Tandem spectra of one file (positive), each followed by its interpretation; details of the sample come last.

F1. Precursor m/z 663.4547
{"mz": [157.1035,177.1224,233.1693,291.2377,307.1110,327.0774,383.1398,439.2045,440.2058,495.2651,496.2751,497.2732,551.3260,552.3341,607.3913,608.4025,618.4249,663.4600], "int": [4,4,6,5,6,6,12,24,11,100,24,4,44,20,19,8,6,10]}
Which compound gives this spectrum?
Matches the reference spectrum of Tris(2,4-di-tert-butylphenyl)phosphate. Formula C42H63O4P, ion [M+H]+, structure CC(C)(C)c1ccc(OP(=O)(Oc2ccc(C(C)(C)C)cc2C(C)(C)C)Oc2ccc(C(C)(C)C)cc2C(C)(C)C)c(C(C)(C)C)c1. A positional isomer or stereoisomer could give the same spectrum. Compound class: Organic acids and derivatives > Organic phosphoric acids and derivatives. Observed at 11.2 min.
Annotated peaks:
663.4600 precursor
607.3913 C38H56O4P+ (loss of C4H8)
552.3341 C34H49O4P+•
551.3260 C34H48O4P+
496.2751 C30H41O4P+•
495.2651 C30H40O4P+
439.2045 C26H32O4P+
383.1398 C22H24O4P+
327.0774 C18H16O4P+

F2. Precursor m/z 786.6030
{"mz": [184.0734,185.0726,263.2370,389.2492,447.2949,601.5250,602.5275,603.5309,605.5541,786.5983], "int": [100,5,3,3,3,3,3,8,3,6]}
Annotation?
Fragments are those of a phosphatidylcholine. Mass fits PC 36:2, C44H84NO8P, as [M+H]+. Observed at 9.6 min.
Annotated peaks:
786.5983 precursor
184.0734 C5H15NO4P+

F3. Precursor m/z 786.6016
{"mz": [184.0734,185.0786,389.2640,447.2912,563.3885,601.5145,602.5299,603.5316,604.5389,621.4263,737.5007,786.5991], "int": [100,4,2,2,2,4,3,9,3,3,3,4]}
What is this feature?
[M+H]+ of PC 36:2, C44H84NO8P (rule-based lipid annotation). Sum composition; the individual chains are not resolved. Observed at 9.6 min.
Annotated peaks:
786.5991 precursor
603.5316 C39H71O4+
184.0734 C5H15NO4P+

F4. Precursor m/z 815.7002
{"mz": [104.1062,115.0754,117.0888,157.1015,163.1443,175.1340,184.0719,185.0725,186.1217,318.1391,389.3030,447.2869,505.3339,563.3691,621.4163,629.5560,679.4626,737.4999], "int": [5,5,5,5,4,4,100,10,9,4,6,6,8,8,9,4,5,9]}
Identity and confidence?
SM 42:1;O2, C47H95N2O6P, [M+H]+; sphingomyelin by its class-specific fragments. Observed at 9.7 min.
Annotated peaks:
163.1443 C7H19N2O2+
157.1015 C12H13+
115.0754 C6H11O2+
104.1062 C5H14NO+

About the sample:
Acquired on: maXis
Sample metadata: run type: blank; method: positive ESI, C18 RP-UPLC, maXis Impact, methanol blank
